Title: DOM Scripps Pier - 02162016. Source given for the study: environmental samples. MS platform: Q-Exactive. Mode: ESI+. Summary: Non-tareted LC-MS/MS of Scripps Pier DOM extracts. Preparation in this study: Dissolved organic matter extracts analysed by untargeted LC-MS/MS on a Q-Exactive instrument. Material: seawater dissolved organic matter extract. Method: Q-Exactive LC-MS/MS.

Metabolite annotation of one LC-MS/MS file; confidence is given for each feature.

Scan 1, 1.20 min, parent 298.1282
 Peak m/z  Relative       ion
   98.060        54 C5H8NO+
  122.061        39 C7H8NO+
  136.063        39
  138.092        39 C8H12NO+
  150.091        39 C9H12NO+
  164.071        47 C9H10NO2+
  166.073        68
  178.050        43 C9H8NO3+
  194.082        48 C10H12NO3+
  210.112        58 C11H16NO3+ (C3H4O3 lost)
  234.077        58 C12H12NO4+ (C2H8O2 lost)
  234.113        50 C13H16NO3+ (CH2O2 + H2O lost)
  238.108       146 C12H16NO4+ (C2H4O2 lost)
  252.087        60 C12H14NO5+ (C2H6O lost)
  252.124       200 C13H18NO4+ (CH2O2 lost)
  253.118        56
  256.119       111 C12H18NO5+ (C2H2O lost)
  280.083        71
  280.121       194
  280.155        47
  281.114       123
  298.130       999 C14H20NO6+ (precursor)
Result: Composition C14H20NO6+; not identified further.

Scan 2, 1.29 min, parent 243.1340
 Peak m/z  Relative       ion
   84.081        18 C5H10N+
   93.070        15   C7H9+
   94.065        18  C6H8N+
   95.086        13  C7H11+
  100.112        97 C6H14N+
  105.070        15   C8H9+
  109.065        28  C7H9O+
  110.060        26 C6H8NO+
  116.071        31 C5H10NO2+
  137.060        29 C8H9O2+
  140.070        33 C7H10NO2+
  142.087        19 C7H12NO2+
  179.034        21
  179.070        30 C10H11O3+ (CH8N2O lost)
  181.133        35 C10H17N2O+ (CH2O3 lost)
  183.113        20 C9H15N2O2+ (C2H4O2 lost)
  184.097        35 C9H14NO3+ (C2H5NO lost)
  197.166        16
  201.124       183 C9H17N2O3+ (C2H2O lost)
  207.063        18
  225.124        32 C11H17N2O3+ (H2O lost)
  243.134       999 C11H19N2O4+ (precursor)
Result: Ion C11H19N2O4+, likely [M+H]+ of C11H18N2O4; structure open. Class: Carboxylic acids and derivatives.

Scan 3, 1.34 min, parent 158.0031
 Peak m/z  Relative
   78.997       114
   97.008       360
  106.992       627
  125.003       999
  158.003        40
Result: Unknown.

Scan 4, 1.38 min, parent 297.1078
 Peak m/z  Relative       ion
  109.065        48  C7H9O+
  121.065        47  C8H9O+
  190.086        47 C11H12NO2+
  208.097        77 C11H14NO3+ (C2H3NO3 lost)
  218.082        58 C12H12NO3+ (CH5NO3 lost)
  233.095        94
  234.078       117
  235.108        62 C12H15N2O3+ (CH2O3 lost)
  236.092        72 C12H14NO4+ (CH3NO2 lost)
  237.087       145 C11H13N2O4+ (C2H4O2 lost)
  251.103       251 C12H15N2O4+ (CH2O2 lost)
  252.086        45
  253.120        50
  261.005        53
  261.085       178
  261.124       132
  265.117        45
  279.098       678 C13H15N2O5+ (H2O lost)
  279.134       381
  280.081        54 C13H14NO6+ (NH3 lost)
  283.030       161
  297.107       999 C13H17N2O6+ (precursor)
Result: Composition C13H17N2O6+; not identified further.

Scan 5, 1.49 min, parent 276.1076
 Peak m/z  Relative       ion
   96.045        72 C5H6NO+
   98.060        81 C5H8NO+
  126.055       175 C6H8NO2+
  138.055       999 C7H8NO2+
  144.066       163 C6H10NO3+
  168.066       176 C8H10NO3+
  186.076        98 C8H12NO4+ (C3H6O3 lost)
  234.952        35
  241.071        35
  259.082        31
Result: Composition C11H18NO7+; not identified further.

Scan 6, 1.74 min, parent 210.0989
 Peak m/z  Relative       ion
  107.085         7
  126.066        43 C5H8N3O+ (C3H4N2O lost)
  150.055        11
  151.039         8
  154.061        24 C6H8N3O2+ (C2H4N2 lost)
  164.070        24 C7H8N4O+•
  164.106        10
  182.081         7
  186.966        25
  192.065        61 C8H8N4O2+•
  192.102       108
  195.075       167 C7H9N5O2+•
  210.098       999 C8H12N5O2+ (precursor)
Result: Ion C8H12N5O2+, likely [M+H]+ of C8H11N5O2; structure open.
Ranked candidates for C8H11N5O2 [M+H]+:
- 8-hydroxy-6-imino-1,3,9-trimethylpurin-2-one, Cn1c(=N)c2nc(O)n(C)c2n(C)c1=O: 0.08
- 2-amino-6-methoxy-7,9-dimethylpurin-8-one, COc1nc(N)nc2c1n(C)c(=O)n2C: 0.06
- 8-Aminocaffeine, Cn1c(=O)c2c(nc(N)n2C)n(C)c1=O: 0.04
- Cn1c(=O)c2c(nc(O)n2C)n(C)c1=N (in silico): 0.03
- other: 0.79

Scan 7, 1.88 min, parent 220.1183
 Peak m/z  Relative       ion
   83.049        36
   85.065        39
   90.055       999 C3H8NO2+
   98.024        49 C4H4NO2+
  103.076        44 C5H11O2+ (piece *C(O)C(C)(C)CO)
  116.034        70 C4H6NO3+ (piece *C(=O)NCCC(=O)O)
  124.076       162 C7H10NO+ (C2H8O4 lost)
  142.087        59
  174.091       135
  184.098       294 C9H14NO3+ (2 H2O lost)
  196.941        47
  202.088        55
  202.107       393 C9H16NO4+ (H2O lost)
  205.158        34
  220.115       251
Result: pantothenic acid, C9H17NO5, [M+H]+, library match (level 2). SMILES CC(C)(CO)C(O)C(=O)NCCC(=O)O Stereochemistry is not determined.

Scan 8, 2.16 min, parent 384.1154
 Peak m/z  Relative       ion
  136.062        63 C5H6N5+
  162.078       116 C7H8N5+
  206.068        47 C8H8N5O2+
  234.063        89 C9H8N5O3+
  252.073       999 C9H10N5O4+
  320.114        53
  349.100        53
  366.123        91
  367.112        65
  384.118       260 C14H18N5O8+ (precursor)
Result: Formula C14H17N5O8, ion [M+H]+. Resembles S-N6-succinyladenosine (O=C(O)CC(Nc1ncnc2c1ncn2C1OC(CO)C(O)C1O)C(=O)O) but not peak for peak; possibly an isomer.

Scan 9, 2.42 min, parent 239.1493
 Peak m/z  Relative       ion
   89.060       999 C4H9O2+
  133.086       448 C6H13O3+
  151.097        31
  177.113        49 C8H17O4+ (C2H6O2 lost)
  239.147       114 C10H23O6+ (precursor)
Result: Composition C10H23O6+; not identified further. Possibly formed in the source.

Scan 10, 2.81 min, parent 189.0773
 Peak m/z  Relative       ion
   86.035       115
  104.050       116 C7H6N+ (C2H3N3O lost)
  111.044         5
  119.028        18
  143.090        21
  146.039         6
  147.056        47 C8H7N2O+ (CH2N2 lost)
  147.085         6
  165.983        12
  189.078       999 C9H9N4O+ (precursor)
Result: Ion C9H9N4O+, likely [M+H]+ of C9H8N4O; structure open.
Ranked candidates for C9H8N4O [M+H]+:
- 4-amino-6-phenyl-1H-1,3,5-triazin-2-one, Nc1nc(-c2ccccc2)[nH]c(=O)n1: 0.48
- other: 0.52

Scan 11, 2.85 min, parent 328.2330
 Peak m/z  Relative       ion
   83.050        35
   89.060       713 C4H9O2+
  103.039       168 C4H7O3+
  133.086       492 C6H13O3+
  177.113       237 C8H17O4+
  195.123        36
  219.101        37
  220.098        37
  247.097        36
  264.125        39
  268.129        34
  275.093        44
  282.099        54
  282.134        43
  283.129        37
  283.175       999 C12H27O7+ (C2H7N lost)
  292.084        53
  292.119        54
  293.104       100
  310.092       204
  310.132       187
  311.118       101
Result: Ion C14H34NO7+, likely [M+NH4]+ of C14H30O7; structure open.

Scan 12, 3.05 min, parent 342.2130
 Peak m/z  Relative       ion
   87.044       295 C4H7O2+
   89.060       470 C4H9O2+
  103.039       628 C4H7O3+
  131.071       262 C6H11O3+
  133.086       330 C6H13O3+
  161.096        77 C11H13O+
  173.096        82 C12H13O+
  175.098       104 C8H15O4+
  177.112        78 C8H17O4+
  261.078       145
  261.112        92
  264.086        85
  278.105       280
  279.086        88
  296.114       196
  297.154       999 C12H25O8+ (C2H7N lost)
  306.098       295
  306.135       109
  307.082       101
  307.120       196
  324.109       410
  325.134       330
Result: Ion C14H32NO8+, likely [M+NH4]+ of C14H28O8; structure open.

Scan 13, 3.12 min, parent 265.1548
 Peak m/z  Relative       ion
  107.086        14
  131.086        15
  133.102        17
  173.096        13
  177.091        14
  219.151        78
  220.098        34 C12H14NO3+ (C2H7N lost)
  221.129        13
  229.135        15
  247.073        17
  247.109        77
  247.145       436 C14H19N2O2+ (H2O lost)
  248.092        13
  265.155       999 C14H21N2O3+ (precursor)
Result: Composition C14H21N2O3+; not identified further.

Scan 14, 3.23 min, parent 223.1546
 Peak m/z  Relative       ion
   87.044        61 C4H7O2+
   89.060       999 C4H9O2+
  103.076       105 C5H11O2+
  107.070        32
  129.091        40 C7H13O2+ (C3H10O3 lost)
  135.116        36
  145.101        71
  147.102        97 C7H15O3+ (C3H8O2 lost)
  149.024       133
  159.117        45
  163.075        32
  163.112       440
  176.980        31
  177.054        53
  177.127       118
  187.111        40
  199.996        35
  205.063        75
  205.101        42
  205.121       184
Result: Ion C10H23O5+, likely [M+H]+ of C10H22O5; structure open. Class: Organooxygen compounds.
Ranked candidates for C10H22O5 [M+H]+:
- CC(O)COC(C)COCCOCCO (in silico): 0.08
- 2-[2-[2-(2-hydroxyethoxy)ethoxy]propoxy]propan-1-ol, CC(CO)OCC(C)OCCOCCO: 0.05
- CC(O)COCC(C)OCCOCCO (in silico): 0.04
- other: 0.83

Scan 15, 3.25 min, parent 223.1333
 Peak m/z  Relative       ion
   87.044        57 C4H7O2+
   89.060       763
  103.076       137 C5H11O2+
  129.090        35 C7H13O2+ (C6H6O lost)
  135.080        49
  135.116        43 C10H15+ (C3H4O3 lost)
  145.101        49 C11H13+ (C2H6O3 lost)
  147.102        87 C7H15O3+ (C6H4 lost)
  149.024       200
  159.080        36 C11H11O+ (C2H8O2 lost)
  159.116        49 C12H15+ (CH2O2 + H2O lost)
  163.075        41 C10H11O2+ (C3H8O lost)
  163.112       515 C11H15O+ (C2H4O2 lost)
  177.054        75
  177.090        56
  177.127       128 C12H17O+ (CH2O2 lost)
  187.111        51
  199.995        40
  205.063       101
  205.100        53
  205.122       170 C13H17O2+ (H2O lost)
  223.132       999 C13H19O3+ (precursor)
Result: Ion C13H19O3+, likely [M+H]+ of C13H18O3; structure open.

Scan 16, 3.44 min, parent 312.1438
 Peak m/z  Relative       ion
   80.050       103  C5H6N+
   88.039        95 C3H6NO2+
   95.085       114  C7H11+
  126.055        78 C6H8NO2+
  133.101        96 C10H13+
  152.070        71 C8H10NO2+
  161.097       210 C11H13O+
  175.112        63 C12H15O+
  191.107        82 C12H15O2+
  193.122       138 C12H17O2+
  202.122        96 C13H16NO+
  203.107       123 C13H15O2+
  220.133       152 C13H18NO2+ (C2H4O4 lost)
  248.092        86
  248.128       234 C14H18NO3+ (CH2O2 + H2O lost)
  266.103        89
  266.139       662 C14H20NO4+ (CH2O2 lost)
  276.123        77 C15H18NO4+ (2 H2O lost)
  294.096       172
  294.133       170 C15H20NO5+ (H2O lost)
  295.124        88
  312.143       999 C15H22NO6+ (precursor)
Result: C15H21NO6, [M+H]+: 3-Pyrrolidineacetic acid, 2-carboxy-4-[(1Z,3E,5R)-5-carboxy-1-methyl-1,3-hexadien-1-yl]-, (2S,3S,4S)- or an isomer (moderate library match). OC(=O)C(C)C=CC=C(C)C1CNC(C(=O)O)C1CC(=O)O

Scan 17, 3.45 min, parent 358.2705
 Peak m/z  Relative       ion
   87.044       201 C4H7O2+
   89.060       497
  103.039       754 C4H7O3+
  114.092       324 C6H12NO+
  131.070        97 C6H11O3+
  133.086       416
  147.065        87 C6H11O4+
  177.113       115
  209.165        67 C12H21N2O+
  227.176        75 C12H23N2O2+
  228.160       336 C12H22NO3+
  231.102        65
  245.186       162 C12H25N2O3+
  259.098        83
  277.108        90
  295.118        73
  305.102       116
  323.113       194
  323.151        64
  341.185       221
  341.246       130 C18H33N2O4+ (NH3 lost)
  358.271       999 C18H36N3O4+ (precursor)
Result: Ion C18H36N3O4+, likely [M+H]+ of C18H35N3O4; structure open.
Ranked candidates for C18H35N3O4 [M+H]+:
- 6-[6-(6-aminohexanoylamino)hexanoylamino]hexanoic acid, NCCCCCC(=O)NCCCCCC(=O)NCCCCCC(=O)O: 0.49
- other: 0.51

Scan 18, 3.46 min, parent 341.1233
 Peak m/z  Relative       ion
   89.060       362 C4H9O2+
  103.039       423 C4H7O3+
  133.086       260 C6H13O3+
  161.096       278 C11H13O+
  187.112       371 C13H15O+
  189.091       387 C12H13O2+
  203.107       315 C13H15O2+
  213.092       286 C14H13O2+
  217.087       457 C13H13O3+
  231.102       529 C14H15O3+
  233.117       315 C14H17O3+
  235.098       260 C13H15O4+
  249.112       389 C14H17O4+ (C2H4O4 lost)
  259.096       497 C15H15O4+ (CH6O4 lost)
  263.092       273 C14H15O5+ (C2H6O3 lost)
  277.108       822 C15H17O5+ (CH2O2 + H2O lost)
  279.125       251
  295.119       461 C15H19O6+ (CH2O2 lost)
  305.105       514
  306.097       262
  323.114       999 C16H19O7+ (H2O lost)
  341.124       802 C16H21O8+ (precursor)
Result: Ion C16H21O8+, likely [M+H]+ of C16H20O8; structure open.

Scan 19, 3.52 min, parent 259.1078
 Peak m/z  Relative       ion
  182.084        57
  183.092        53 C12H11N2+ (C2H4O3 lost)
  195.092       257 C13H11N2+ (CH2O2 + H2O lost)
  210.079        29
  211.087       516 C13H11N2O+ (CH4O2 lost)
  212.094        38
  213.070        30
  223.087       190 C14H11N2O+ (2 H2O lost)
  241.098       765 C14H13N2O2+ (H2O lost)
  259.108       999 C14H15N2O3+ (precursor)
Result: Ion C14H15N2O3+, likely [M+H]+ of C14H14N2O3; structure open. Class: Harmala alkaloids.
Ranked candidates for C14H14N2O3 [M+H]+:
- Pyridindolol, OCc1cc2c([nH]c3ccccc32)c(C(O)CO)n1: 0.30
- OCC(O)C(O)c1nccc2c1[nH]c1ccccc12 (in silico): 0.08
- other: 0.62

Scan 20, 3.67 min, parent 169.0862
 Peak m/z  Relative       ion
   79.055        92 C6H7+ (C3H6O3 lost)
   81.070       319 C6H9+ (C3H4O3 lost)
   83.049        76 C5H7O+ (C4H6O2 lost)
   85.029        72 C4H5O2+ (C5H8O lost)
   93.070       133 C7H9+ (C2H4O3 lost)
   95.050       143 C6H7O+ (C3H6O2 lost)
   95.086       639 C7H11+ (C2H2O3 lost)
   99.081       138 C6H11O+ (C3H2O2 lost)
  105.070       106 C8H9+ (CH2O2 + H2O lost)
  107.086       252 C8H11+ (CH2O3 lost)
  109.065       784 C7H9O+ (C2H4O2 lost)
  109.102       137
  111.044       773 C6H7O2+ (C3H6O lost)
  123.081       962 C8H11O+ (CH2O2 lost)
  123.117       130
  127.039        81 C6H7O3+ (C3H6 lost)
  127.076       377 C7H11O2+ (C2H2O lost)
  141.091       617 C8H13O2+ (CO lost)
  151.039        93
  151.076       527 C9H11O2+ (H2O lost)
  151.111       138
  169.086       999 C9H13O3+ (precursor)
Result: Composition C9H13O3+; not identified further.
Ranked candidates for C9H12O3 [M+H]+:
- 3-methyl-2-(3-oxobutyl)-2H-furan-5-one, CC(=O)CCC1OC(=O)C=C1C: 0.18
- Epoxyoxophorone, CC1(C)CC(=O)C2OC2(C)C1=O: 0.04
- 2-(3-oxobutyl)cyclopentane-1,3-dione, CC(=O)CCC1C(=O)CCC1=O: 0.03
- CC(=O)CCC1=C(C)COC1=O (in silico): 0.03
- other: 0.72

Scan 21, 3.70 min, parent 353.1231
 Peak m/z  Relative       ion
  159.081       187 C11H11O+
  199.112       208 C14H15O+
  201.092       288 C13H13O2+
  201.128       204 C14H17O+
  215.108       277 C14H15O2+
  219.102       184 C13H15O3+
  229.086       202 C14H13O3+
  243.102       318 C15H15O3+
  245.118       235 C15H17O3+
  247.097       246 C14H15O4+
  261.111       337
  271.096       330 C16H15O4+ (CH6O4 lost)
  271.133       216
  275.094       192
  289.108       524 C16H17O5+ (CH2O2 + H2O lost)
  299.090       196
  307.119       398 C16H19O6+ (CH2O2 lost)
  317.105       373
  317.141       198
  335.113       804 C17H19O7+ (H2O lost)
  335.159       390
  353.125       999 C17H21O8+ (precursor)
Result: Ion C17H21O8+, likely [M+H]+ of C17H20O8; structure open.

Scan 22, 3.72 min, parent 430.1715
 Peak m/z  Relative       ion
   87.044       282 C4H7O2+
   89.060       677 C4H9O2+
  103.039       999 C4H7O3+
  131.071       257 C6H11O3+
  133.086       528 C6H13O3+
  147.065       146 C6H11O4+
  177.112       292 C8H17O4+
  271.096       152 C16H15O4+
  285.111       310 C17H17O4+
  289.106       155 C16H17O5+
  303.122       278 C17H19O5+
  331.118       324 C18H19O6+ (CH9NO4 lost)
  349.092       281 C17H17O8+ (C2H11NO2 lost)
  349.130       516 C18H21O7+ (CH7NO3 lost)
  359.114       422 C19H19O7+ (H9NO3 lost)
  367.139       399 C18H23O8+ (CH5NO2 lost)
  377.085       133
  377.124       815 C19H21O8+ (2 H2O + NH3 lost)
  385.209       559
  395.091       177
  395.135       737 C19H23O9+ (H2O + NH3 lost)
  413.142       294
Result: Ion C19H28NO10+, likely [M+NH4]+ of C19H24O10; structure open.

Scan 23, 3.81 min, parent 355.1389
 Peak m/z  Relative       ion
  173.097       233 C12H13O+
  189.091       203 C12H13O2+
  203.106       334 C13H15O2+
  217.087       253 C13H13O3+
  217.123       231 C14H17O2+
  227.107       227 C15H15O2+
  229.122       215 C15H17O2+
  231.102       304 C14H15O3+
  245.081       232 C14H13O4+
  245.119       477 C15H17O3+
  249.113       222 C14H17O4+
  273.113       395 C16H17O4+ (CH6O4 lost)
  291.087       270 C15H15O6+ (C2H8O2 lost)
  291.123       540 C16H19O5+ (CH2O2 + H2O lost)
  301.106       201 C17H17O5+ (3 H2O lost)
  309.096       271
  309.134       206 C16H21O6+ (CH2O2 lost)
  319.118       529 C17H19O6+ (2 H2O lost)
  323.121       203
  337.093       254
  337.129       613 C17H21O7+ (H2O lost)
  355.138       999 C17H23O8+ (precursor)
Result: Ion C17H23O8+, likely [M+H]+ of C17H22O8; structure open.

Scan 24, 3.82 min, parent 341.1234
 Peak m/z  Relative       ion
   89.060       241 C4H9O2+
  161.096       248 C11H13O+
  173.097       221 C12H13O+
  189.091       332 C12H13O2+
  193.086       236 C11H13O3+
  203.107       297 C13H15O2+
  213.092       246 C14H13O2+
  215.107       291 C14H15O2+
  217.087       367 C13H13O3+
  231.101       705 C14H15O3+
  235.097       326 C13H15O4+
  249.112       264 C14H17O4+ (C2H4O4 lost)
  259.097       556 C15H15O4+ (CH6O4 lost)
  259.133       289
  277.107       643 C15H17O5+ (CH2O2 + H2O lost)
  287.091       275 C16H15O5+ (3 H2O lost)
  295.116       442
  305.103       528 C16H17O6+ (2 H2O lost)
  305.140       271
  323.114       744 C16H19O7+ (H2O lost)
  323.249       393
  341.122       999 C16H21O8+ (precursor)
Result: Ion C16H21O8+, likely [M+H]+ of C16H20O8; structure open.

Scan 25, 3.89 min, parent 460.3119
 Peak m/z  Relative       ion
   87.044        99 C4H7O2+
   89.060       999 C4H9O2+
  103.039        39
  133.086       887 C6H13O3+
  177.112       332 C8H17O4+
  191.071        30
  221.138        38
  283.175        47 C12H27O7+
  301.109        30
  315.121        46
  333.097        33
  343.118        40
  361.128       114
  371.231        43
  379.138        92
  389.122        86
  407.134       109
  415.255       528 C18H39O10+ (C2H7N lost)
  425.145       122
  442.155        43
  447.351        45
  460.315       181 C20H46NO10+ (precursor)
Result: Ion C20H46NO10+, likely [M+NH4]+ of C20H42O10; structure open.
